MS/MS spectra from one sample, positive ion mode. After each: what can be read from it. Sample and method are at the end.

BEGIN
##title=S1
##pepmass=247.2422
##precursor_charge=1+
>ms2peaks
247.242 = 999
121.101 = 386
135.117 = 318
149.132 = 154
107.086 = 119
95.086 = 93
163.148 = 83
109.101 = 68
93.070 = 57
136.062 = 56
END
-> Ion formula C18H31+; adduct and structure open. Observed at 1437 s.
Annotated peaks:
247.242: C18H31+ (precursor)
163.148: C12H19+ loss of C6H12
149.132: C11H17+ loss of C7H14
135.117: C10H15+
121.101: C9H13+
109.101: C8H13+
107.086: C8H11+
95.086: C7H11+
93.070: C7H9+

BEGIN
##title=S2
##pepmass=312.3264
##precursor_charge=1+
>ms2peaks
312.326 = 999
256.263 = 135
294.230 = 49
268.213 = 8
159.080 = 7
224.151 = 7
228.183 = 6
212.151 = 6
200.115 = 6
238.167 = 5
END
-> Ion formula C20H42NO+; adduct and structure open. Observed at 1697 s.
Annotated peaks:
312.326: C20H42NO+ (precursor)
256.263: C16H34NO+ loss of C4H8
Candidates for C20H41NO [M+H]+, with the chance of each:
N-tert-butylhexadecanamide, CCCCCCCCCCCCCCCC(=O)NC(C)(C)C 11%
Palmitamide, N-isobutyl-, CCCCCCCCCCCCCCCC(=O)NCC(C)C 4%
something else 85%

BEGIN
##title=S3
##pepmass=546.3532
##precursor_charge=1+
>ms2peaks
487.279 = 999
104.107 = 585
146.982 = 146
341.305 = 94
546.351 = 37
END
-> C26H54NO7P, seen as [M+Na]+: LPC 18:0. Observed at 1334 s.
Annotated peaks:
546.351: C26H54NNaO7P+ (precursor)
487.279: C23H45NaO7P+ loss of C3H9N
341.305: C21H41O3+
146.982: C2H5NaO4P+
104.107: C5H14NO+

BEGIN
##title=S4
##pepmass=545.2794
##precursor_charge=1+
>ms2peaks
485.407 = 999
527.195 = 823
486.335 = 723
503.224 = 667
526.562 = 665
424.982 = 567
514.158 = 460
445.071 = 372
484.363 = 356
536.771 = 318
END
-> No confident match or formula. Observed at 1422 s.

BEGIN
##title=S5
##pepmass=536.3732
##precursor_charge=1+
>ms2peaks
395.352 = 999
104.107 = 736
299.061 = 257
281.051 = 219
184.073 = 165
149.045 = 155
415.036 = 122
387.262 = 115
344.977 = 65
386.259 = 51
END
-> Formula only (level 4): ion C27H55NO7P+; adduct uncertain. Observed at 1619 s.
Annotated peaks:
395.352: C25H47O3+
184.073: C5H15NO4P+
104.107: C5H14NO+

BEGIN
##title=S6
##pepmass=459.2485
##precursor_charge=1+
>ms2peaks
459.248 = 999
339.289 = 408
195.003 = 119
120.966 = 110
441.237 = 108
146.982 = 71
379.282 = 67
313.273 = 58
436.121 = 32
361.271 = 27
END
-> Lipid LPA 18:1 (C21H41O7P, [M+Na]+), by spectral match. Double-bond position and branching are not determined. Belongs to lysophosphatidic acid. Observed at 1124 s.
Annotated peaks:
459.248: C21H41NaO7P+ (precursor)
441.237: C21H39NaO6P+ loss of H2O
379.282: C21H40NaO4+ loss of HPO3
361.271: C21H38NaO3+ loss of H3PO4
195.003: C3H9NaO6P+
146.982: C2H5NaO4P+

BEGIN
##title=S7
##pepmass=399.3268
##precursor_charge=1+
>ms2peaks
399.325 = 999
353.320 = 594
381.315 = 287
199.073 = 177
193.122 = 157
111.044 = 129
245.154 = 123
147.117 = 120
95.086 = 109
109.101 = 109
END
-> Ion formula probably C27H43O2+. Observed at 1636 s.
Annotated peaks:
399.325: C27H43O2+ (precursor)
381.315: C27H41O+ loss of H2O
353.320: C26H41+ loss of CH2O2
245.154: C16H21O2+
193.122: C12H17O2+
147.117: C11H15+
111.044: C6H7O2+
109.101: C8H13+
95.086: C7H11+

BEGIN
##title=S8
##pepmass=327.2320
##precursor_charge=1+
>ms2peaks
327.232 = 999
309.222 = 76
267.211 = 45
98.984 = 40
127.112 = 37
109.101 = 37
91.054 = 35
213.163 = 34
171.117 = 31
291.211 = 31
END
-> Ion formula C22H31O2+; adduct and structure open. Observed at 1155 s.
Annotated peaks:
327.232: C22H31O2+ (precursor)
309.222: C22H29O+ loss of H2O
291.211: C22H27+ loss of 2 H2O
267.211: C20H27+ loss of C2H4O2
213.163: C16H21+
171.117: C13H15+
127.112: C8H15O+
109.101: C8H13+
91.054: C7H7+
Candidates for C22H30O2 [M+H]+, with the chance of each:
CC1(C)CC(c2ccccc2)CC2(C)C1CCC1(C)OC(=O)CC12 6%
O=C(O)C=CC=CC=CCCCCCCCCCc1ccccc1 (in silico) 4%
something else 90%

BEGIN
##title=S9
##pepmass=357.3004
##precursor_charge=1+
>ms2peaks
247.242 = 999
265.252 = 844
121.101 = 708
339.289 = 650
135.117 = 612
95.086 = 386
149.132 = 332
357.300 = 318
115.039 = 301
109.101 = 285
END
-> [M+H]+ of MG 18:1, C21H40O4; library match, given at the level the spectrum supports. Double-bond position and branching are not determined. Observed at 1397 s.
Annotated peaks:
357.300: C21H41O4+ (precursor)
339.289: C21H39O3+ loss of H2O
265.252: C18H33O+ loss of C3H8O3
247.242: C18H31+
149.132: C11H17+
135.117: C10H15+
121.101: C9H13+
109.101: C8H13+
95.086: C7H11+

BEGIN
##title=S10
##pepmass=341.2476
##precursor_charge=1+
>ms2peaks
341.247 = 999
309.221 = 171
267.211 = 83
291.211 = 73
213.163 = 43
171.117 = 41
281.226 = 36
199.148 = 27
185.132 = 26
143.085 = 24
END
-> Ion formula probably C23H33O2+. Observed at 1152 s.
Annotated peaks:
341.247: C23H33O2+ (precursor)
309.221: C22H29O+ loss of CH4O
291.211: C22H27+ loss of CH6O2
281.226: C21H29+ loss of C2H4O2
267.211: C20H27+ loss of C3H6O2
213.163: C16H21+
199.148: C15H19+
185.132: C14H17+
171.117: C13H15+
143.085: C11H11+

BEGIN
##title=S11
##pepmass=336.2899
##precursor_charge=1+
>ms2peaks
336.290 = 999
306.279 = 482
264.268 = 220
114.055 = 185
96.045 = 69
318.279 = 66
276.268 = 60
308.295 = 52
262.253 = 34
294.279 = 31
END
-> Ion formula C21H38NO2+; adduct and structure open. Observed at 1382 s.
Annotated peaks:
336.290: C21H38NO2+ (precursor)
318.279: C21H36NO+ loss of H2O
308.295: C20H38NO+ loss of CO
306.279: C20H36NO+ loss of CH2O
294.279: C19H36NO+ loss of C2H2O
276.268: C19H34N+ loss of C2H4O2
264.268: C18H34N+ loss of C3H4O2
262.253: C18H32N+ loss of C3H6O2
114.055: C5H8NO2+
96.045: C5H6NO+

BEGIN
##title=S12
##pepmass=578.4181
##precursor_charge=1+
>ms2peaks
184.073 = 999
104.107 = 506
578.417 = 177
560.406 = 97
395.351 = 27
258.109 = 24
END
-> [M+H]+ of LPC 22:1, C30H60NO7P (rule-based lipid annotation). Double-bond position and branching are not determined. Observed at 1714 s.
Annotated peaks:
578.417: C30H61NO7P+ (precursor)
560.406: C30H59NO6P+ loss of H2O
184.073: C5H15NO4P+
104.107: C5H14NO+

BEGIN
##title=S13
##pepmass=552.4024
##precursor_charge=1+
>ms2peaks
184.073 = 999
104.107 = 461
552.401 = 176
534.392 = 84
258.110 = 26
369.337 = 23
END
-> Fragments are those of a lysophosphatidylcholine. Mass fits LPC 20:0, C28H58NO7P, as [M+H]+. The spectrum gives chain length, not branching or attachment site. Observed at 1641 s.
Annotated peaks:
552.401: C28H59NO7P+ (precursor)
534.392: C28H57NO6P+ loss of H2O
184.073: C5H15NO4P+
104.107: C5H14NO+

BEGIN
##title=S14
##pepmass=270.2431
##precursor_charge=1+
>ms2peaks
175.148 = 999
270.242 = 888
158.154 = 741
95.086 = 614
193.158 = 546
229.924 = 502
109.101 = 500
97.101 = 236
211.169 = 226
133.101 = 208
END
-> Ion formula C16H32NO2+; adduct and structure open. Observed at 1556 s.
Annotated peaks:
270.242: C16H32NO2+ (precursor)
211.169: C13H23O2+ loss of C3H9N
193.158: C13H21O+ loss of C3H11NO
175.148: C13H19+ loss of C3H13NO2
158.154: C9H20NO+
133.101: C10H13+
109.101: C8H13+
97.101: C7H13+
95.086: C7H11+

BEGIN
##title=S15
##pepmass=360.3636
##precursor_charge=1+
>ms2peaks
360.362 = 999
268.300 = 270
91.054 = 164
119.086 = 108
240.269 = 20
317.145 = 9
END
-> Cetalkonium, CCCCCCCCCCCCCCCC[N+](C)(C)Cc1ccccc1 or a close isomer (C25H46N, [M]+). Class: Benzene and substituted derivatives. Observed at 1442 s.
Annotated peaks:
360.362: C25H46N+ (precursor)
268.300: C18H38N+ loss of C7H8
240.269: C16H34N+
119.086: C9H11+
91.054: C7H7+
Candidates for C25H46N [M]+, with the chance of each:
Cetalkonium, CCCCCCCCCCCCCCCC[N+](C)(C)Cc1ccccc1 48%
something else 52%

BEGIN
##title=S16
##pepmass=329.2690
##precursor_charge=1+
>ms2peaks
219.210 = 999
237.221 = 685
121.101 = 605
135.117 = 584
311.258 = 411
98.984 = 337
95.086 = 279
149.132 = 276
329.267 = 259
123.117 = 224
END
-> Likely formula C19H36O4 ([M+H]+, ion C19H37O4+). Class: Glycerolipids. Observed at 1158 s.
Annotated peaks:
329.267: C19H37O4+ (precursor)
311.258: C19H35O3+ loss of H2O
237.221: C16H29O+ loss of C3H8O3
219.210: C16H27+
149.132: C11H17+
135.117: C10H15+
123.117: C9H15+
121.101: C9H13+
95.086: C7H11+

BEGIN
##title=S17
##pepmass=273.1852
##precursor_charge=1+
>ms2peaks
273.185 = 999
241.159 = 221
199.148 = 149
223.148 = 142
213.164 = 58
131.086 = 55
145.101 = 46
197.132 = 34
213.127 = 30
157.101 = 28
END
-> Ion formula C18H25O2+; adduct and structure open. Observed at 1707 s.
Annotated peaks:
273.185: C18H25O2+ (precursor)
241.159: C17H21O+ loss of CH4O
223.148: C17H19+ loss of CH6O2
213.164: C16H21+ loss of C2H4O2
213.127: C15H17O+ loss of C3H8O
199.148: C15H19+ loss of C3H6O2
197.132: C15H17+ loss of C3H8O2
157.101: C12H13+
145.101: C11H13+
131.086: C10H11+

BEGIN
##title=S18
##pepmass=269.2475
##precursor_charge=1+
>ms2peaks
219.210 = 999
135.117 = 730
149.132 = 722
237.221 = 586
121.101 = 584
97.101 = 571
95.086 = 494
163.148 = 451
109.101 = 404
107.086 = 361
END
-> Ion formula C17H33O2+; adduct and structure open. Class: Fatty Acyls. Observed at 1201 s.
Annotated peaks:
237.221: C16H29O+ loss of CH4O
219.210: C16H27+ loss of CH6O2
135.117: C10H15+
121.101: C9H13+
109.101: C8H13+
107.086: C8H11+
97.101: C7H13+
95.086: C7H11+
Candidates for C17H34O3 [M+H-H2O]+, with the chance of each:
methyl 7-hydroxyhexadecanoate, CCCCCCCCCC(O)CCCCCC(=O)OC 7%
methyl 10-hydroxyhexadecanoate, CCCCCCC(O)CCCCCCCCC(=O)OC 7%
methyl 8-hydroxyhexadecanoate, CCCCCCCCC(O)CCCCCCC(=O)OC 6%
methyl 6-hydroxyhexadecanoate, CCCCCCCCCCC(O)CCCCC(=O)OC 5%
methyl 9-hydroxyhexadecanoate, CCCCCCCC(O)CCCCCCCC(=O)OC 3%
something else 72%

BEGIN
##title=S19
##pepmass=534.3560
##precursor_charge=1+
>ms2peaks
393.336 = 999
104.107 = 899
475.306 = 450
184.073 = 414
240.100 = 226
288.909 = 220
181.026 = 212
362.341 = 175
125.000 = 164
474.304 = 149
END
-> Ion formula C27H53NO7P+; adduct and structure open. Class: Glycerophospholipids. Observed at 1475 s.
Annotated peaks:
393.336: C25H45O3+
362.341: C24H44NO+
240.100: C8H19NO5P+
184.073: C5H15NO4P+
181.026: C5H10O5P+
125.000: C2H6O4P+
104.107: C5H14NO+

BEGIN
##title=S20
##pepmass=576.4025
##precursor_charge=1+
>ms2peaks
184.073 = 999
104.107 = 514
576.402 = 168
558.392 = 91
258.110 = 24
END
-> Lipid: LPC 22:2 (C30H58NO7P, [M+H]+). Double-bond position and branching are not determined. Observed at 1444 s.
Annotated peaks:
576.402: C30H59NO7P+ (precursor)
558.392: C30H57NO6P+ loss of H2O
184.073: C5H15NO4P+
104.107: C5H14NO+

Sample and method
Organism: Homo sapiens
Instrument: LTQ Orbitrap Velos
Study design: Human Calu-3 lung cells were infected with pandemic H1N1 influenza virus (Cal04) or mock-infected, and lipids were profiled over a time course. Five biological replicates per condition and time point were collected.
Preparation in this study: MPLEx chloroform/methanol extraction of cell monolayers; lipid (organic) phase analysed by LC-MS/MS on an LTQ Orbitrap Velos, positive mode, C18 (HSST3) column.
Run details: strain: Calu-3; material: cultured lung cells, lipid extract; treatment: mock infection; extract: MPLEx chloroform/methanol, organic phase (lipids); method: lipidomics LC-MS/MS, positive mode, C18 column, LTQ Orbitrap Velos; time: 36 h
Study: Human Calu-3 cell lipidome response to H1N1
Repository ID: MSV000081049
